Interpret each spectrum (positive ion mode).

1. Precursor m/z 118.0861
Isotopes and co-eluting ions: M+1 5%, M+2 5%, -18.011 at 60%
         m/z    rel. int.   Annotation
     52.0185          100 C3H2N+ loss of C2H10O2
     54.0595           20
     56.0498           48 C3H6N+ loss of C2H6O2
     57.9957           23
     74.0601           94 C3H8NO+ loss of C2H4O
     79.0290           59
     82.1127           24
    112.9561           21
-> Composition C5H12NO2+; not identified further. Estimated probability 0.99. RT 1881 s. Energy setting: 53.

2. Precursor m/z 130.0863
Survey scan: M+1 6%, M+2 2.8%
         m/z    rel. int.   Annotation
     57.0703            6 C4H9+ loss of C2H3NO2
     71.0129           84 C3H3O2+ loss of C3H9N
     74.0965            5 C4H12N+ loss of C2O2
     84.0807            5 C5H10N+ loss of CH2O2
     85.0397            8
     88.0394          100 C3H6NO2+ loss of C3H6
-> Likely formula C6H11NO2 ([M+H]+, ion C6H12NO2+). Estimated probability 0.95. RT 1883 s. Energy setting: 53.
Candidates for C6H11NO2 [M+H]+, with the chance of each: 0.09 CC(C)NC(=O)C=CO (in silico); 0.03 3-propoxyprop-2-enamide, CCCOC=CC(N)=O; 0.03 3-hydroxy-N-propylprop-2-enamide, CCCNC(=O)C=CO; 0.85 none of these

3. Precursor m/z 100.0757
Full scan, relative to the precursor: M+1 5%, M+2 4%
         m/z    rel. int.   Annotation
     58.0656            7 C3H8N+ loss of C2H2O
     61.0399           83
     70.0656            5 C4H8N+ loss of CH2O
     72.0445           36 C3H6NO+ loss of C2H4
     87.0680          100
-> Composition C5H10NO+; not identified further. Estimated probability 0.90. RT 1884 s. Energy setting: 53.

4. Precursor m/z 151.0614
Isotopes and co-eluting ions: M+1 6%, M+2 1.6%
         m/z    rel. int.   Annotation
     52.0498            1
     54.0342            1 C3H4N+ loss of C3H3N3O
     55.0295            5 C2H3N2+ loss of C4H4N2O
     67.0295            2 C3H3N2+ loss of C3H4N2O
     69.0448            2 C3H5N2+ loss of C3H2N2O
     70.0174            1
     79.0290            2 C4H3N2+ loss of C2H4N2O
     81.0448            2 C4H5N2+ loss of C2H2N2O
     82.0400            4 C3H4N3+ loss of C3H3NO
     94.0403            5 C4H4N3+ loss of C2H3NO
     96.0555            1 C4H6N3+ loss of C2HNO
    106.0400            3 C5H4N3+ loss of CH3NO
    108.0557            1 C5H6N3+ loss of HNCO
    110.0351           11 C4H4N3O+ loss of C2H3N
    124.0504            4 C5H6N3O+ loss of HCN
    126.0664            2
    133.0507            6 C6H5N4+ loss of H2O
    151.0616          100  precursor
-> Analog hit: Hypoxanthine | O=c1[nH]cnc2[nH]cnc12 | [M+H]+ | delta +14.0157 | +CH2. Likely C6H6N4O, observed as [M+H]+. The link is tentative. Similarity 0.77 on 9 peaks. RT 1887 s. Energy setting: 53.

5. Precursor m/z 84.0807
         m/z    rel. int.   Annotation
     56.0498           62 C3H6N+ loss of C2H4
     76.0274           14
     84.0809          100  precursor
-> Composition C5H10N+; not identified further. May be an in-source fragment. Estimated probability 1.00. RT 1890 s. Energy setting: 53.

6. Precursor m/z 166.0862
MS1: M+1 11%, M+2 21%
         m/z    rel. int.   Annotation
     91.0541            8 C7H7+ benzyl/tropylium
     92.0029            8
     95.0493           11 C6H7O+ loss of C3H5NO
    103.0543           41 C8H7+ loss of CH5NO2
    120.0810          100 C8H10N+ phenylalanine immonium
    128.8797            5
    166.0833           11
-> Phenylalanine, NC(Cc1ccccc1)C(=O)O; C9H11NO2, [M+H]+. No standard was run. Likely class: Carboxylic acids and derivatives. Estimated probability 0.94. RT 1890 s. Energy setting: 53.
Candidates for C9H11NO2 [M+H]+, with the chance of each: 0.94 Phenylalanine, NC(Cc1ccccc1)C(=O)O; 0.06 none of these

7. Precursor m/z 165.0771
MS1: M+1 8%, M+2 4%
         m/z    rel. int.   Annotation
     55.0294            3    C2H3N2+
     59.0496            3     C3H7O+
     59.0679            4
     69.0448            8 C3H5N2+ loss of C4H4N2O
     77.0912            9
     81.0448            6 C4H5N2+ loss of C3H4N2O
     82.9448            4
     92.0037            6
     96.0557            5 C4H6N3+ loss of C3H3NO
    108.0557            7 C5H6N3+ loss of C2H3NO
    124.0508           10 C5H6N3O+ loss of C2H3N
    142.0614            2
    148.8505            3
    165.0773          100  precursor
-> Composition C7H9N4O+; not identified further. Estimated probability 0.97. RT 1890 s. Energy setting: 53.

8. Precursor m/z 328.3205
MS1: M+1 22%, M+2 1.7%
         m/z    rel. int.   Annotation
     57.0702           16      C4H9+
     70.0651            9     C4H8N+
     72.0809           88    C4H10N+
     76.8881            5
     84.9946            4
     90.0912           16   C4H12NO+
    161.9625            5
    283.2626           15 C18H35O2+ loss of C2H7N
    328.3207          100  precursor
-> Likely formula C20H41NO2 ([M+H]+, ion C20H42NO2+). Likely class: Fatty Acyls. Estimated probability 0.98. RT 1890 s. Energy setting: 53.
Candidates for C20H41NO2 [M+H]+, with the chance of each: 0.16 2-(dimethylamino)ethyl hexadecanoate, CCCCCCCCCCCCCCCC(=O)OCCN(C)C; 0.09 1-(dimethylamino)ethyl hexadecanoate, CCCCCCCCCCCCCCCC(=O)OC(C)N(C)C; 0.75 none of these

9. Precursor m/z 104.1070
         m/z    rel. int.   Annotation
     58.0655          100 C3H8N+ loss of C2H6O
     60.0811           16 C3H10N+ loss of C2H4O
    104.1070           51  precursor
-> Composition C5H14NO+; not identified further. Likely class: Organonitrogen compounds. Estimated probability 1.00. RT 1890 s. Energy setting: 53.

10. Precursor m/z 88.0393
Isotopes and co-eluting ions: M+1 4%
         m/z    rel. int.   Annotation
     70.0653           20
     71.0129          100 C3H3O2+ loss of NH3
     88.0394           30  precursor
-> Composition C3H6NO2+; not identified further. Estimated probability 1.00. RT 1893 s. Energy setting: 53.

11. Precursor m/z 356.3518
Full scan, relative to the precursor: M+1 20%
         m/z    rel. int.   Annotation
     57.0702           11      C4H9+
     70.0652           11     C4H8N+
     72.0808           85    C4H10N+
     90.0916           17   C4H12NO+
    128.0506            7
    204.0600            7
    311.2935           14
    356.3527          100  precursor
-> Likely formula C22H45NO2 ([M+H]+, ion C22H46NO2+). Likely class: Fatty Acyls. Estimated probability 0.99. RT 1897 s. Energy setting: 53.
Candidates for C22H45NO2 [M+H]+, with the chance of each: 0.28 2-(dimethylamino)ethyl octadecanoate, CCCCCCCCCCCCCCCCCC(=O)OCCN(C)C; 0.04 1-(dimethylamino)ethyl octadecanoate, CCCCCCCCCCCCCCCCCC(=O)OC(C)N(C)C; 0.68 none of these

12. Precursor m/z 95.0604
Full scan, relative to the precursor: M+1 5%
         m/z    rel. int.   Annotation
     54.0342          100 C3H4N+ loss of C2H3N
-> Composition C5H7N2+; not identified further. Estimated probability 1.00. RT 1899 s. Energy setting: 53.

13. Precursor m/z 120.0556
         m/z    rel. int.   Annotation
     52.0185          100 C3H2N+ loss of C3H4N2
     56.0498           34
     64.9410           22
     74.0600           64
     79.0291           67 C4H3N2+ loss of C2H3N
     92.0045           36
-> Composition C6H6N3+; not identified further. Estimated probability 0.99. RT 1900 s. Energy setting: 53.

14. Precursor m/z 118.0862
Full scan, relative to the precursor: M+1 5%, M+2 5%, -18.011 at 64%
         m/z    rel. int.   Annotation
     52.0186          100 C3H2N+ loss of C2H10O2
     53.9674           17
     56.0498           37 C3H6N+ loss of C2H6O2
     74.0600           38 C3H8NO+ loss of C2H4O
     79.0291           56
     90.9121           18
     91.9292           19
    102.0551           27 C4H8NO2+ loss of CH4
-> Composition C5H12NO2+; not identified further. Estimated probability 0.99. RT 1903 s. Energy setting: 53.

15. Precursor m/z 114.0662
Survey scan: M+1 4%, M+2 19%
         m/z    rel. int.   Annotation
     72.0445            1 C3H6NO+ loss of CH2N2
     72.0602            1
     72.0810            1
     81.9811            1
     86.0713            7 C3H8N3+ loss of CO
    104.0821            4
    114.0664          100  precursor
-> Composition C4H8N3O+; not identified further. Estimated probability 1.00. RT 1906 s. Energy setting: 53.
Candidates, with the chance of each: 0.14 Creatinine, Cn1cc(O)nc1N as [M+H]+; 0.12 Creatine, CN(CC(=O)O)C(=N)N as [M+H-H2O]+; 0.74 none of these

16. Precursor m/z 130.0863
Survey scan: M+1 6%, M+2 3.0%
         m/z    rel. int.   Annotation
     57.0703            6 C4H9+ loss of C2H3NO2
     71.0129           83 C3H3O2+ loss of C3H9N
     74.0966            7 C4H12N+ loss of C2O2
     84.0809            6 C5H10N+ loss of CH2O2
     85.0398            9
     88.0394          100 C3H6NO2+ loss of C3H6
-> Likely formula C6H11NO2 ([M+H]+, ion C6H12NO2+). Estimated probability 0.95. RT 1906 s. Energy setting: 53.
Candidates for C6H11NO2 [M+H]+, with the chance of each: 0.09 CC(C)NC(=O)C=CO (in silico); 0.03 3-propoxyprop-2-enamide, CCCOC=CC(N)=O; 0.03 3-hydroxy-N-propylprop-2-enamide, CCCNC(=O)C=CO; 0.85 none of these

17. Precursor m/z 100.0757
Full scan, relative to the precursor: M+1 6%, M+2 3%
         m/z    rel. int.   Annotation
     58.0654            9 C3H8N+ loss of C2H2O
     61.0400           82
     70.0652            8 C4H8N+ loss of CH2O
     72.0445           35 C3H6NO+ loss of C2H4
     86.0598            5 C4H8NO+ loss of CH2
     87.0680          100
-> Composition C5H10NO+; not identified further. Estimated probability 0.90. RT 1906 s. Energy setting: 53.

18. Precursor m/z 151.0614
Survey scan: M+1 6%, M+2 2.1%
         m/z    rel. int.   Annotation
     55.0294            7 C2H3N2+ loss of C4H4N2O
     67.0292            3 C3H3N2+ loss of C3H4N2O
     69.0449            2 C3H5N2+ loss of C3H2N2O
     79.0292            2 C4H3N2+ loss of C2H4N2O
     81.0448            1 C4H5N2+ loss of C2H2N2O
     82.0400            4 C3H4N3+ loss of C3H3NO
     94.0401            5 C4H4N3+ loss of C2H3NO
     95.0603            1
     96.0556            2 C4H6N3+ loss of C2HNO
    103.0285            1
    106.0403            3 C5H4N3+ loss of CH3NO
    108.0556            2 C5H6N3+ loss of HNCO
    110.0352           12 C4H4N3O+ loss of C2H3N
    112.0505            1
    113.9638            1
    124.0505            4 C5H6N3O+ loss of HCN
    126.0662            1
    133.0512            8 C6H5N4+ loss of H2O
    151.0616          100  precursor
-> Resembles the [M+H]+ spectrum of Hypoxanthine (O=c1[nH]cnc2[nH]cnc12, m/z 137.0458); the precursor differs by +CH2. Formula C6H6N4O, [M+H]+. The formula is firmer than the structure. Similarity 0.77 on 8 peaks. RT 1909 s. Energy setting: 53.

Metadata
Instrument: Thermo Q Exactive Orbitrap
Preparation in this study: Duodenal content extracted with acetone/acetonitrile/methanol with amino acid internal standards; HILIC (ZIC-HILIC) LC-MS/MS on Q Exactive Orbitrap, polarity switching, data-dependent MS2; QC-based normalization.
Run type: pooled QC
Sample metadata: sample source: Quality Control; treatment group: Quality Control; material: Duodenum; chromatography: HILIC; Merck SeQuant ZIC-HILIC (150 x 2.1 mm, 5 µm)
Dataset: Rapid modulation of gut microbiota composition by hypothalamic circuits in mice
